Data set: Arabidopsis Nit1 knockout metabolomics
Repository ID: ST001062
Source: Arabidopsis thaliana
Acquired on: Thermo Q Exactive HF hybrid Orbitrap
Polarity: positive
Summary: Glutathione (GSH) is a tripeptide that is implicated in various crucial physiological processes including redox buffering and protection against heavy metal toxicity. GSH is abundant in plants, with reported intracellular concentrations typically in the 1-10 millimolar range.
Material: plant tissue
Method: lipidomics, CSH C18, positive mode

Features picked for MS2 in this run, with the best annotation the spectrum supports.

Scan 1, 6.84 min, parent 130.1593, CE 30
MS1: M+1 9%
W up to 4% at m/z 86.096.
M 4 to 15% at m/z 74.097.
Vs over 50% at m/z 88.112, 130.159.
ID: Ion formula C8H20N+; adduct and structure open. Likely class: Organonitrogen compounds. Estimated probability 1.00.
Peak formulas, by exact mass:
  74.097 C4H12N+ loss of C4H8
  88.112 C5H14N+ loss of C3H6
  130.159 C8H20N+ precursor

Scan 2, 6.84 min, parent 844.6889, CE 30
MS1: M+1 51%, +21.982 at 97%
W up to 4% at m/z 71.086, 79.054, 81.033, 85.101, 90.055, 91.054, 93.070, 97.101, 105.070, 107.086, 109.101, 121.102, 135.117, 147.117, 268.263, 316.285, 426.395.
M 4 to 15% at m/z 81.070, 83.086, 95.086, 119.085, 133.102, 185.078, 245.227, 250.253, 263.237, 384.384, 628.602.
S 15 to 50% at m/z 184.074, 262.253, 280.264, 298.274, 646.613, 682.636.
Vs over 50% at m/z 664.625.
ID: Ion C48H94NO10+, likely [M+H]+ of C48H93NO10; structure open. Likely class: Sphingolipids. Estimated probability 0.97.
Peak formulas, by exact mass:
  81.070 C6H9+
  83.086 C6H11+
  95.086 C7H11+
  119.085 C9H11+
  133.102 C10H13+
  184.074 C9H12O4+•
  245.227 C18H29+
  250.253 C17H32N+
  262.253 C18H32N+
  263.237 C18H31O+
  280.264 C18H34NO+
  298.274 C18H36NO2+
  384.384 C24H50NO2+
  646.613 C42H80NO3+
  664.625 C42H82NO4+
  682.636 C42H84NO5+

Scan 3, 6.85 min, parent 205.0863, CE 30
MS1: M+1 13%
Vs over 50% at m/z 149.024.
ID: Ion formula C12H13O3+; adduct and structure open. Possibly formed in the source. Estimated probability 0.96.
Peak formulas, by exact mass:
  149.024 C8H5O3+ loss of C4H8

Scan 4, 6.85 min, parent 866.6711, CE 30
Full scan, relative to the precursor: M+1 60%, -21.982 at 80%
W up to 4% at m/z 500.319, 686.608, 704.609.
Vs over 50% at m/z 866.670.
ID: Ion C48H93NNaO10+, likely [M+Na]+ of C48H93NO10; structure open. Likely class: Sphingolipids. Estimated probability 0.97.
Peak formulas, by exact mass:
  500.319 C24H47NNaO8+
  686.608 C42H81NNaO4+
  866.670 C48H93NNaO10+ precursor

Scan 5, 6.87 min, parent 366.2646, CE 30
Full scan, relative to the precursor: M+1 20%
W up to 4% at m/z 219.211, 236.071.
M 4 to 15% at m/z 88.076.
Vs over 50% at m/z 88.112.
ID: Best ion formula, uncertain: C21H36NO4+. Estimated probability 0.74.
Peak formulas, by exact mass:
  88.076 C4H10NO+
  88.112 C5H14N+

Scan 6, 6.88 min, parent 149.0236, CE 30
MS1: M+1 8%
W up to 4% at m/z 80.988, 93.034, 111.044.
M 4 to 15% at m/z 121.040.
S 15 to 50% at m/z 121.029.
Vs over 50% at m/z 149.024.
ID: Ion formula C8H5O3+; adduct and structure open. Estimated probability 1.00.
Peak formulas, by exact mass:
  93.034 C6H5O+ loss of C2O2
  121.029 C7H5O2+ loss of CO
  149.024 C8H5O3+ precursor

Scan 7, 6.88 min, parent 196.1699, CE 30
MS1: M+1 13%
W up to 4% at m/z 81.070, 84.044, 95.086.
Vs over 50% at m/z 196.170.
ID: Ion formula C12H22NO+; adduct and structure open. Estimated probability 1.00.
Peak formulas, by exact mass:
  81.070 C6H9+
  84.044 C4H6NO+
  95.086 C7H11+
  196.170 C12H22NO+ precursor

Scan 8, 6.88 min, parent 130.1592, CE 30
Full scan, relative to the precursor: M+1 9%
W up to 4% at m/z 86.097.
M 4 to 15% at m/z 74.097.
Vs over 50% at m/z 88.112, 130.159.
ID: Ion formula C8H20N+; adduct and structure open. Likely class: Organonitrogen compounds. Estimated probability 1.00.
Peak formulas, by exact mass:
  74.097 C4H12N+ loss of C4H8
  88.112 C5H14N+ loss of C3H6
  130.159 C8H20N+ precursor

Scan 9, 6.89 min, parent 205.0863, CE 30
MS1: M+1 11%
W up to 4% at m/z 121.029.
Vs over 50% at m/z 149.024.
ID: Ion formula C12H13O3+; adduct and structure open. Estimated probability 0.96.
Peak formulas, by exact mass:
  149.024 C8H5O3+ loss of C4H8

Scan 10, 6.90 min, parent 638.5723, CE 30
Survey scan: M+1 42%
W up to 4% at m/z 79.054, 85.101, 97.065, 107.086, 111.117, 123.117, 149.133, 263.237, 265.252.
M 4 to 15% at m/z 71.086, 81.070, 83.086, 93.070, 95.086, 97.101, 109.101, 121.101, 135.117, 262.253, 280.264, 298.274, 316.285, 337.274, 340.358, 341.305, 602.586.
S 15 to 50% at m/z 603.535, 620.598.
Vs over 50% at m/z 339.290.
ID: Level 3: DG 18:1_18:1 | C39H72O5 | [M+NH4]+.
Peak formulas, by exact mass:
  71.086 C5H11+
  81.070 C6H9+
  83.086 C6H11+
  93.070 C7H9+
  95.086 C7H11+
  97.101 C7H13+
  109.101 C8H13+
  121.101 C9H13+
  135.117 C10H15+
  262.253 C18H32N+
  280.264 C18H34NO+
  298.274 C18H36NO2+
  316.285 C18H38NO3+
  337.274 C21H37O3+
  339.290 C21H39O3+
  340.358 C22H46NO+
  341.305 C21H41O3+
  603.535 C39H71O4+ loss of H2O + NH3

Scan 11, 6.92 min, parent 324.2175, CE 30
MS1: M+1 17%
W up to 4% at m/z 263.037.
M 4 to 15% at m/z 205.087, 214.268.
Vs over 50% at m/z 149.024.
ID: Ion formula C18H30NO4+; adduct and structure open. Likely class: Benzene and substituted derivatives. Estimated probability 0.93.
Peak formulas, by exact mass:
  149.024 C8H5O3+

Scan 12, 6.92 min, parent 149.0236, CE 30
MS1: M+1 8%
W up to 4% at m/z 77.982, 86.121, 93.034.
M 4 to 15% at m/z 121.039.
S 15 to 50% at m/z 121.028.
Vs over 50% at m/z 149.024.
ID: Ion formula C8H5O3+; adduct and structure open. Estimated probability 1.00.
Peak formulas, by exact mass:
  93.034 C6H5O+ loss of C2O2
  121.028 C7H5O2+ loss of CO
  149.024 C8H5O3+ precursor

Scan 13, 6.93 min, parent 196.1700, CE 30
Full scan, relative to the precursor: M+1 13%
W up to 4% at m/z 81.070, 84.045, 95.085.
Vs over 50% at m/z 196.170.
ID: Ion formula C12H22NO+; adduct and structure open. Estimated probability 1.00.
Peak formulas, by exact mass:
  81.070 C6H9+
  84.045 C4H6NO+
  95.085 C7H11+
  196.170 C12H22NO+ precursor

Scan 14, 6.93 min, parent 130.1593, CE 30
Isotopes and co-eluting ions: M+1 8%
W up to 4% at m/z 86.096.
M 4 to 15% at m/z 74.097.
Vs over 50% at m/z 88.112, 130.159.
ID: Ion formula C8H20N+; adduct and structure open. Likely class: Organonitrogen compounds. Estimated probability 1.00.
Peak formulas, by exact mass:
  74.097 C4H12N+ loss of C4H8
  88.112 C5H14N+ loss of C3H6
  130.159 C8H20N+ precursor

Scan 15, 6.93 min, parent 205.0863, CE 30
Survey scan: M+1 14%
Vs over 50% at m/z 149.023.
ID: Ion formula C12H13O3+; adduct and structure open. Possibly formed in the source. Estimated probability 0.96.
Peak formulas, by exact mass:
  149.023 C8H5O3+ loss of C4H8

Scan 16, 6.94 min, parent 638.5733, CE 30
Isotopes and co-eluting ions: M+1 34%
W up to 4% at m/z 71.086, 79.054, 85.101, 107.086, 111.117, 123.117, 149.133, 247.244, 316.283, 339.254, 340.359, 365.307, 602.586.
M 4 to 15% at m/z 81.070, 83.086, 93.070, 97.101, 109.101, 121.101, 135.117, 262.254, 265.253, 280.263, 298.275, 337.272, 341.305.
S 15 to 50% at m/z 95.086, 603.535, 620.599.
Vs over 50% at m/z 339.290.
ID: Fragments are those of a diacylglycerol. Mass fits DG 18:1_18:1, C39H72O5, as [M+NH4]+.
Peak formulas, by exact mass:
  81.070 C6H9+
  83.086 C6H11+
  93.070 C7H9+
  95.086 C7H11+
  97.101 C7H13+
  109.101 C8H13+
  121.101 C9H13+
  135.117 C10H15+
  262.254 C18H32N+
  265.253 C18H33O+
  280.263 C18H34NO+
  298.275 C18H36NO2+
  339.290 C21H39O3+
  341.305 C21H41O3+
  603.535 C39H71O4+ loss of H2O + NH3

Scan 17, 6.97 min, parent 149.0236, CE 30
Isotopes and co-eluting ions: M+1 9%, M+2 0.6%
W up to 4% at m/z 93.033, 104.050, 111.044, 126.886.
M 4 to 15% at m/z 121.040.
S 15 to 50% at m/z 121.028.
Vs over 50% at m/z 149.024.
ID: Ion formula C8H5O3+; adduct and structure open. Estimated probability 1.00.
Peak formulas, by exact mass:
  93.033 C6H5O+ loss of C2O2
  121.028 C7H5O2+ loss of CO
  149.024 C8H5O3+ precursor

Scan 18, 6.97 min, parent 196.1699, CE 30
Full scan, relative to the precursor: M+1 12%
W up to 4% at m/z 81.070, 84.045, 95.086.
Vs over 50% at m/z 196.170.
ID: Ion formula C12H22NO+; adduct and structure open. Estimated probability 1.00.
Peak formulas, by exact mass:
  81.070 C6H9+
  84.045 C4H6NO+
  95.086 C7H11+
  196.170 C12H22NO+ precursor
